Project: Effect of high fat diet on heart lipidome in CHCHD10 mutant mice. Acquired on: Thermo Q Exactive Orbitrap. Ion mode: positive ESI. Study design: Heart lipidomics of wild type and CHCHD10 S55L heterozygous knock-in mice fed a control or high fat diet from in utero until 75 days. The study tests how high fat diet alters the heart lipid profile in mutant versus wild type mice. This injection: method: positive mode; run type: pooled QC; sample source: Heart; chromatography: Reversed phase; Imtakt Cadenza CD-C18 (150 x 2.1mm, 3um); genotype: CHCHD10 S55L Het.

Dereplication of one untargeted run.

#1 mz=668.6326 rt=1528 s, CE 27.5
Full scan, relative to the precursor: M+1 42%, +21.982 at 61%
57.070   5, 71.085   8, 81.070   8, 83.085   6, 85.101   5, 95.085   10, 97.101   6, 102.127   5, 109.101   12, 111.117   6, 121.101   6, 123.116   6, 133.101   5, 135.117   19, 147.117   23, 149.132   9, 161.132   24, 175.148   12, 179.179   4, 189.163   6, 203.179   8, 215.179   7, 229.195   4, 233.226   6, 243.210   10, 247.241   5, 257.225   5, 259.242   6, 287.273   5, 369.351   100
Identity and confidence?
Level 3: CE 18:1 | C45H78O2 | [M+NH4]+. Double-bond position and branching are not determined.
Annotated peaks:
  57.070 C4H9+
  71.085 C5H11+
  81.070 C6H9+
  83.085 C6H11+
  85.101 C6H13+
  95.085 C7H11+
  97.101 C7H13+
  102.127 C6H16N+
  109.101 C8H13+
  111.117 C8H15+
  121.101 C9H13+
  123.116 C9H15+
  133.101 C10H13+
  135.117 C10H15+
  147.117 C11H15+
  149.132 C11H17+
  161.132 C12H17+
  175.148 C13H19+
  179.179 C13H23+
  189.163 C14H21+
  203.179 C15H23+
  215.179 C16H23+
  229.195 C17H25+
  233.226 C17H29+
  243.210 C18H27+
  247.241 C18H31+
  259.242 C19H31+
  287.273 C21H35+
  369.351 C27H45+

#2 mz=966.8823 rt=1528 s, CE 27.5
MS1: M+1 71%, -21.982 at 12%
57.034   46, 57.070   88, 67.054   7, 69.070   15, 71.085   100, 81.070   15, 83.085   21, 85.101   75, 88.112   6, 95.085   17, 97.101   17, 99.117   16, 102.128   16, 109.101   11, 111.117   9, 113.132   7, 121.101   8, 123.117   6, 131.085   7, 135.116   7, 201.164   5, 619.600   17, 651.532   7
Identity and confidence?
Ion formula C63H116NO5+; adduct and structure open. Another ion of the same compound would help confirm this.
Annotated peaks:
  57.034 C3H5O+
  57.070 C4H9+
  67.054 C5H7+
  69.070 C5H9+
  71.085 C5H11+
  81.070 C6H9+
  83.085 C6H11+
  85.101 C6H13+
  88.112 C5H14N+
  95.085 C7H11+
  97.101 C7H13+
  99.117 C7H15+
  102.128 C6H16N+
  109.101 C8H13+
  111.117 C8H15+
  113.132 C8H17+
  121.101 C9H13+
  123.117 C9H15+
  131.085 C10H11+
  135.116 C10H15+
  201.164 C15H21+
  619.600 C41H79O3+

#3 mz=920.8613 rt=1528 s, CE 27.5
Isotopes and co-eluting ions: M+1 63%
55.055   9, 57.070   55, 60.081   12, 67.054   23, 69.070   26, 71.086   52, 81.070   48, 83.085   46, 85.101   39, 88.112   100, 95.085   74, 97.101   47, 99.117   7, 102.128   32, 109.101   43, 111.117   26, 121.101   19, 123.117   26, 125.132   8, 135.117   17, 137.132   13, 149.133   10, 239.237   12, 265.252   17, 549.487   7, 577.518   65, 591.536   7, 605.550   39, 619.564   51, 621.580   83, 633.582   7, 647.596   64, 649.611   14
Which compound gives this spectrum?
Ion formula C58H114NO6+; adduct and structure open. Likely class: Glycerolipids.
Annotated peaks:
  55.055 C4H7+
  57.070 C4H9+
  67.054 C5H7+
  69.070 C5H9+
  71.086 C5H11+
  81.070 C6H9+
  83.085 C6H11+
  85.101 C6H13+
  95.085 C7H11+
  97.101 C7H13+
  99.117 C7H15+
  109.101 C8H13+
  111.117 C8H15+
  121.101 C9H13+
  123.117 C9H15+
  125.132 C9H17+
  135.117 C10H15+
  137.132 C10H17+
  149.133 C11H17+
  239.237 C16H31O+
  265.252 C18H33O+
  549.487 C35H65O4+
  577.518 C37H69O4+
  605.550 C39H73O4+
  619.564 C40H75O4+
  621.580 C40H77O4+
  633.582 C41H77O4+
  647.596 C42H79O4+
  649.611 C42H81O4+

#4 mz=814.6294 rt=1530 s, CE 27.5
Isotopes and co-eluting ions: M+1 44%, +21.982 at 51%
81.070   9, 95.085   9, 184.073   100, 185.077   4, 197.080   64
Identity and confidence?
phosphatidylcholine; PC 38:2; C46H88NO8P; [M+H]+.
Annotated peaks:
  81.070 C6H9+
  95.085 C7H11+
  197.080 C10H13O4+

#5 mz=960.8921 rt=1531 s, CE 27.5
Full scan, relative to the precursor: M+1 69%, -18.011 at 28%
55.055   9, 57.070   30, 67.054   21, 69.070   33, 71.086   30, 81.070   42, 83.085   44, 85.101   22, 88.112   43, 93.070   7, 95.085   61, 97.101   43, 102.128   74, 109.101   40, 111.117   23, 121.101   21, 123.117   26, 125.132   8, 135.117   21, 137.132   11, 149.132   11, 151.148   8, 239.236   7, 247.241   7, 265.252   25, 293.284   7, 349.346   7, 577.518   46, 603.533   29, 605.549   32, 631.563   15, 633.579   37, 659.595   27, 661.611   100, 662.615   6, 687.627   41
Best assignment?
Ion formula C61H118NO6+; adduct and structure open. Likely class: Glycerolipids.
Annotated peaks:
  55.055 C4H7+
  57.070 C4H9+
  67.054 C5H7+
  69.070 C5H9+
  71.086 C5H11+
  81.070 C6H9+
  83.085 C6H11+
  85.101 C6H13+
  93.070 C7H9+
  95.085 C7H11+
  97.101 C7H13+
  109.101 C8H13+
  111.117 C8H15+
  121.101 C9H13+
  123.117 C9H15+
  125.132 C9H17+
  135.117 C10H15+
  137.132 C10H17+
  149.132 C11H17+
  151.148 C11H19+
  239.236 C16H31O+
  247.241 C18H31+
  265.252 C18H33O+
  293.284 C20H37O+
  349.346 C24H45O+
  577.518 C37H69O4+
  603.533 C39H71O4+
  605.549 C39H73O4+
  631.563 C41H75O4+
  633.579 C41H77O4+
  659.595 C43H79O4+
  661.611 C43H81O4+
  687.627 C45H83O4+

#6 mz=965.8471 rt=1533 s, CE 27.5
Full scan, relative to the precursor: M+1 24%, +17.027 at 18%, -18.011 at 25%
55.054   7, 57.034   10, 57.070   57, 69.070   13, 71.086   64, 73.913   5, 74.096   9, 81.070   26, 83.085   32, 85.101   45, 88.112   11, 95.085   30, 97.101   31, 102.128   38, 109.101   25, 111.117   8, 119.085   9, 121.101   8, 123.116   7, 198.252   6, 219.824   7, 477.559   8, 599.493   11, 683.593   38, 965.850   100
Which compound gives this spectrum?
Tentative composition C61H114NaO6+.
Annotated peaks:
  55.054 C4H7+
  57.034 C3H5O+
  57.070 C4H9+
  69.070 C5H9+
  71.086 C5H11+
  81.070 C6H9+
  83.085 C6H11+
  85.101 C6H13+
  95.085 C7H11+
  97.101 C7H13+
  109.101 C8H13+
  111.117 C8H15+
  119.085 C9H11+
  121.101 C9H13+
  123.116 C9H15+
  683.593 C43H80NaO4+
  965.850 C61H114NaO6+ precursor

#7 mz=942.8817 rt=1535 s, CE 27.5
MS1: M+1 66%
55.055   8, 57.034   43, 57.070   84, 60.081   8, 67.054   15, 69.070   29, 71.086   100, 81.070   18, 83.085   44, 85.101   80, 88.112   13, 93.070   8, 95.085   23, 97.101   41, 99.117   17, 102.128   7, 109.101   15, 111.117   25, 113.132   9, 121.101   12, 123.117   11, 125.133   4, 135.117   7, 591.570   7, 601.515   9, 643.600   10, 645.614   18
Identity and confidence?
Ion formula C61H116NO5+; adduct and structure open. Another ion of the same compound would help confirm this.
Annotated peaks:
  55.055 C4H7+
  57.034 C3H5O+
  57.070 C4H9+
  60.081 C3H10N+
  67.054 C5H7+
  69.070 C5H9+
  71.086 C5H11+
  81.070 C6H9+
  83.085 C6H11+
  85.101 C6H13+
  88.112 C5H14N+
  93.070 C7H9+
  95.085 C7H11+
  97.101 C7H13+
  99.117 C7H15+
  102.128 C6H16N+
  109.101 C8H13+
  111.117 C8H15+
  113.132 C8H17+
  121.101 C9H13+
  123.117 C9H15+
  125.133 C9H17+
  135.117 C10H15+
  591.570 C39H75O3+
  643.600 C43H79O3+

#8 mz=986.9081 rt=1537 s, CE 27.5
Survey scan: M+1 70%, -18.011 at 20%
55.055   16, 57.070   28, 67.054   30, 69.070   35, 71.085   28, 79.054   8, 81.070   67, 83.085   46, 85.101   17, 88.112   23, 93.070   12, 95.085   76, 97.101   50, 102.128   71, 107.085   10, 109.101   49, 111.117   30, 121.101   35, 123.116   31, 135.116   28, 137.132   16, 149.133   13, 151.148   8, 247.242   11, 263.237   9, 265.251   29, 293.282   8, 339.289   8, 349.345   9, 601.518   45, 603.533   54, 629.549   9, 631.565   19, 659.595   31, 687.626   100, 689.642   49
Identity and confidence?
Ion formula C63H120NO6+; adduct and structure open. Likely class: Glycerolipids.
Annotated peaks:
  55.055 C4H7+
  57.070 C4H9+
  67.054 C5H7+
  69.070 C5H9+
  71.085 C5H11+
  79.054 C6H7+
  81.070 C6H9+
  83.085 C6H11+
  85.101 C6H13+
  93.070 C7H9+
  95.085 C7H11+
  97.101 C7H13+
  107.085 C8H11+
  109.101 C8H13+
  111.117 C8H15+
  121.101 C9H13+
  123.116 C9H15+
  135.116 C10H15+
  137.132 C10H17+
  149.133 C11H17+
  151.148 C11H19+
  247.242 C18H31+
  263.237 C18H31O+
  265.251 C18H33O+
  339.289 C21H39O3+
  349.345 C24H45O+
  601.518 C39H69O4+
  603.533 C39H71O4+
  629.549 C41H73O4+
  631.565 C41H75O4+
  659.595 C43H79O4+
  687.626 C45H83O4+
  689.642 C45H85O4+

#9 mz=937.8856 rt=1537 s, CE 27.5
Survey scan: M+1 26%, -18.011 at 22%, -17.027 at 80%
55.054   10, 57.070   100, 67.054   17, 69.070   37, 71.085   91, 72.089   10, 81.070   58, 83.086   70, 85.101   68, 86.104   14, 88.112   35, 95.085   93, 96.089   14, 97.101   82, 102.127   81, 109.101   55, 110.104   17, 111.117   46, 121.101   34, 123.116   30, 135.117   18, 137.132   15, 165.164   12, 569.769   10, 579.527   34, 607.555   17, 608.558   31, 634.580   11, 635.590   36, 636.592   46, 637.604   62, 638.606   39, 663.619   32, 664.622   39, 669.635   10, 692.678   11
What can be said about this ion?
Ion formula C58H117N2O6+; adduct and structure open. Another ion of the same compound would help confirm this.
Annotated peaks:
  55.054 C4H7+
  57.070 C4H9+
  67.054 C5H7+
  69.070 C5H9+
  71.085 C5H11+
  81.070 C6H9+
  83.086 C6H11+
  85.101 C6H13+
  88.112 C5H14N+
  95.085 C7H11+
  97.101 C7H13+
  102.127 C6H16N+
  109.101 C8H13+
  111.117 C8H15+
  121.101 C9H13+
  123.116 C9H15+
  135.117 C10H15+
  137.132 C10H17+
  165.164 C12H21+
  608.558 C38H74NO4+
  636.592 C40H78NO4+
  638.606 C40H80NO4+
  664.622 C42H82NO4+

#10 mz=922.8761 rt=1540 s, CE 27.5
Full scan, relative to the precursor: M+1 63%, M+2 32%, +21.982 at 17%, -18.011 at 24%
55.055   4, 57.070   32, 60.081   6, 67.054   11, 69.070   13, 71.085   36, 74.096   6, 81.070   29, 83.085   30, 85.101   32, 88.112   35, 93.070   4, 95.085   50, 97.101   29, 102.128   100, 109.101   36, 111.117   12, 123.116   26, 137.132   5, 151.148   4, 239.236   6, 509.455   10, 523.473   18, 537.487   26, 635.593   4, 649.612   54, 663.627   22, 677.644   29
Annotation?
Ion formula C58H116NO6+; adduct and structure open. Likely class: Glycerolipids.
Annotated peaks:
  55.055 C4H7+
  57.070 C4H9+
  67.054 C5H7+
  69.070 C5H9+
  71.085 C5H11+
  81.070 C6H9+
  83.085 C6H11+
  85.101 C6H13+
  93.070 C7H9+
  95.085 C7H11+
  97.101 C7H13+
  109.101 C8H13+
  111.117 C8H15+
  123.116 C9H15+
  137.132 C10H17+
  151.148 C11H19+
  239.236 C16H31O+
  509.455 C32H61O4+
  523.473 C33H63O4+
  537.487 C34H65O4+
  649.612 C42H81O4+
  663.627 C43H83O4+
  677.644 C44H85O4+

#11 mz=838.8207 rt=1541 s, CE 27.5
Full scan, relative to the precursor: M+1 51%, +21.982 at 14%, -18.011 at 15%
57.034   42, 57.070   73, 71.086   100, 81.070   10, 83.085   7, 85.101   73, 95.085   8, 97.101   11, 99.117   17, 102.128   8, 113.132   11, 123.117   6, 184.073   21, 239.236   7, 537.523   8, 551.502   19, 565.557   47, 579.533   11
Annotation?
Tentative composition C53H108NO5+.
Annotated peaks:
  57.034 C3H5O+
  57.070 C4H9+
  71.086 C5H11+
  81.070 C6H9+
  83.085 C6H11+
  85.101 C6H13+
  95.085 C7H11+
  97.101 C7H13+
  99.117 C7H15+
  113.132 C8H17+
  123.117 C9H15+
  239.236 C16H31O+
  537.523 C35H69O3+

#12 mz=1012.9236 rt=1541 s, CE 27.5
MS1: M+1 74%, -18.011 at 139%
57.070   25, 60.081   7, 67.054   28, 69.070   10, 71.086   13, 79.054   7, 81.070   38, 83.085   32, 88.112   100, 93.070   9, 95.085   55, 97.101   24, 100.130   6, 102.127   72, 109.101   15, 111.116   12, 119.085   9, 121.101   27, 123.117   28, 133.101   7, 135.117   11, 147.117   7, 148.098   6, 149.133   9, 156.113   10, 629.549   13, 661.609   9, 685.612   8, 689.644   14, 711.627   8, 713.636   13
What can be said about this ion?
Ion formula C65H122NO6+; adduct and structure open. Likely class: Glycerolipids.
Annotated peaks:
  57.070 C4H9+
  67.054 C5H7+
  69.070 C5H9+
  71.086 C5H11+
  79.054 C6H7+
  81.070 C6H9+
  83.085 C6H11+
  93.070 C7H9+
  95.085 C7H11+
  97.101 C7H13+
  109.101 C8H13+
  111.116 C8H15+
  119.085 C9H11+
  121.101 C9H13+
  123.117 C9H15+
  133.101 C10H13+
  135.117 C10H15+
  147.117 C11H15+
  149.133 C11H17+
  629.549 C41H73O4+
  685.612 C45H81O4+
  689.644 C45H85O4+
  711.627 C47H83O4+

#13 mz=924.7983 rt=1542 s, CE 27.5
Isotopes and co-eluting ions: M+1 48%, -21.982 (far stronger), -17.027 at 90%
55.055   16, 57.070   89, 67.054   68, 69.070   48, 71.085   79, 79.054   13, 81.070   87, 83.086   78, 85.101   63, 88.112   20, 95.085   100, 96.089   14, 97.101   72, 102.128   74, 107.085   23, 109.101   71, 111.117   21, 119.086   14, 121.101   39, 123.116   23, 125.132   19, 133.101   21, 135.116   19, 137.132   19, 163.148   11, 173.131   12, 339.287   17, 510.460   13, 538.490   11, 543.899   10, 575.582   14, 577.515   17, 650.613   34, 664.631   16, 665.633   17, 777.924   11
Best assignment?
Ion formula C59H106NO6+; adduct and structure open.
Annotated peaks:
  55.055 C4H7+
  57.070 C4H9+
  67.054 C5H7+
  69.070 C5H9+
  71.085 C5H11+
  79.054 C6H7+
  81.070 C6H9+
  83.086 C6H11+
  85.101 C6H13+
  95.085 C7H11+
  97.101 C7H13+
  107.085 C8H11+
  109.101 C8H13+
  111.117 C8H15+
  119.086 C9H11+
  121.101 C9H13+
  123.116 C9H15+
  125.132 C9H17+
  133.101 C10H13+
  135.116 C10H15+
  137.132 C10H17+
  163.148 C12H19+
  173.131 C13H17+

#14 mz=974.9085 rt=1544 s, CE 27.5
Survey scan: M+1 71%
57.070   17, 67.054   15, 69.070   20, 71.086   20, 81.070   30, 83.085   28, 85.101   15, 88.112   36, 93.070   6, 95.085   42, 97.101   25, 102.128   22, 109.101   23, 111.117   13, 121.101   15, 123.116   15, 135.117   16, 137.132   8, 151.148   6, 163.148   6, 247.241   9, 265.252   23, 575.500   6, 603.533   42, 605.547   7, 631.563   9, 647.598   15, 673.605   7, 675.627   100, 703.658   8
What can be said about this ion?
Ion formula C62H120NO6+; adduct and structure open. Likely class: Glycerolipids.
Annotated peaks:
  57.070 C4H9+
  67.054 C5H7+
  69.070 C5H9+
  71.086 C5H11+
  81.070 C6H9+
  83.085 C6H11+
  85.101 C6H13+
  93.070 C7H9+
  95.085 C7H11+
  97.101 C7H13+
  109.101 C8H13+
  111.117 C8H15+
  121.101 C9H13+
  123.116 C9H15+
  135.117 C10H15+
  137.132 C10H17+
  151.148 C11H19+
  163.148 C12H19+
  247.241 C18H31+
  265.252 C18H33O+
  603.533 C39H71O4+
  605.547 C39H73O4+
  631.563 C41H75O4+
  647.598 C42H79O4+
  675.627 C44H83O4+
  703.658 C46H87O4+

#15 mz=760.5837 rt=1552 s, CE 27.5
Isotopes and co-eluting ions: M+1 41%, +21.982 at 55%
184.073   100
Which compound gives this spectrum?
Fragments are those of a phosphatidylcholine. Mass fits PC 34:1, C42H82NO8P, as [M+H]+. Only the total of carbons and double bonds is known.

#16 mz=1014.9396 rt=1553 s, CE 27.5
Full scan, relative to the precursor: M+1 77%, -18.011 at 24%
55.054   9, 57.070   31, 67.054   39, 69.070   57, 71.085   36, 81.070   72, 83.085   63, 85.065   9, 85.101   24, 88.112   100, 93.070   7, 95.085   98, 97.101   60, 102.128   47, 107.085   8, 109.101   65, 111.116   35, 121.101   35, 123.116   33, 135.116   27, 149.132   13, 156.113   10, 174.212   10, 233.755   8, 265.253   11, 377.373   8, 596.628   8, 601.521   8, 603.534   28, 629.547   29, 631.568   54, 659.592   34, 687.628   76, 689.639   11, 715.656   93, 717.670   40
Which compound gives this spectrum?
Ion formula C65H124NO6+; adduct and structure open. Likely class: Glycerolipids.
Annotated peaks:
  55.054 C4H7+
  57.070 C4H9+
  67.054 C5H7+
  69.070 C5H9+
  71.085 C5H11+
  81.070 C6H9+
  83.085 C6H11+
  85.065 C5H9O+
  85.101 C6H13+
  93.070 C7H9+
  95.085 C7H11+
  97.101 C7H13+
  107.085 C8H11+
  109.101 C8H13+
  111.116 C8H15+
  121.101 C9H13+
  123.116 C9H15+
  135.116 C10H15+
  149.132 C11H17+
  265.253 C18H33O+
  603.534 C39H71O4+
  687.628 C45H83O4+
  715.656 C47H87O4+

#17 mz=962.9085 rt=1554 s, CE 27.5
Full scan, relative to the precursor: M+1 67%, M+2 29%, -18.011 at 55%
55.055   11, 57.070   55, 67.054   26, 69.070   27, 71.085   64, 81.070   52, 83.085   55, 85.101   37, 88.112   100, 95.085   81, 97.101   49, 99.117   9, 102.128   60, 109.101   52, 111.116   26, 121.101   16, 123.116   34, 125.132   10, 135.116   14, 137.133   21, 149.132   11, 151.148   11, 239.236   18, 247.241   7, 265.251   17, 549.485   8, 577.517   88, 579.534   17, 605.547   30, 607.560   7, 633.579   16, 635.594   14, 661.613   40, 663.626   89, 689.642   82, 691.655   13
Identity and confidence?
Ion formula C61H120NO6+; adduct and structure open. Likely class: Glycerolipids.
Annotated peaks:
  55.055 C4H7+
  57.070 C4H9+
  67.054 C5H7+
  69.070 C5H9+
  71.085 C5H11+
  81.070 C6H9+
  83.085 C6H11+
  85.101 C6H13+
  95.085 C7H11+
  97.101 C7H13+
  99.117 C7H15+
  109.101 C8H13+
  111.116 C8H15+
  121.101 C9H13+
  123.116 C9H15+
  125.132 C9H17+
  135.116 C10H15+
  137.133 C10H17+
  149.132 C11H17+
  151.148 C11H19+
  239.236 C16H31O+
  247.241 C18H31+
  265.251 C18H33O+
  549.485 C35H65O4+
  577.517 C37H69O4+
  579.534 C37H71O4+
  605.547 C39H73O4+
  633.579 C41H77O4+
  635.594 C41H79O4+
  661.613 C43H81O4+
  663.626 C43H83O4+
  689.642 C45H85O4+

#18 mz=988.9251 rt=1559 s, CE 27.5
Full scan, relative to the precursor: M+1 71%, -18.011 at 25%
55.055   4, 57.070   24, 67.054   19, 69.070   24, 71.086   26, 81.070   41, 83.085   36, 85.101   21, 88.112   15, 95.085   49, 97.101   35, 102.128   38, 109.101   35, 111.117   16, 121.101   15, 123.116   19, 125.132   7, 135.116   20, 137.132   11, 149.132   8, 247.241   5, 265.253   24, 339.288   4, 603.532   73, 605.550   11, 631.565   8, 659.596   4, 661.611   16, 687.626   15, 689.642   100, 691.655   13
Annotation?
Ion formula C63H122NO6+; adduct and structure open.
Annotated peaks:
  55.055 C4H7+
  57.070 C4H9+
  67.054 C5H7+
  69.070 C5H9+
  71.086 C5H11+
  81.070 C6H9+
  83.085 C6H11+
  85.101 C6H13+
  95.085 C7H11+
  97.101 C7H13+
  109.101 C8H13+
  111.117 C8H15+
  121.101 C9H13+
  123.116 C9H15+
  125.132 C9H17+
  135.116 C10H15+
  137.132 C10H17+
  149.132 C11H17+
  247.241 C18H31+
  265.253 C18H33O+
  339.288 C21H39O3+
  603.532 C39H71O4+
  605.550 C39H73O4+
  631.565 C41H75O4+
  659.596 C43H79O4+
  661.611 C43H81O4+
  687.626 C45H83O4+
  689.642 C45H85O4+
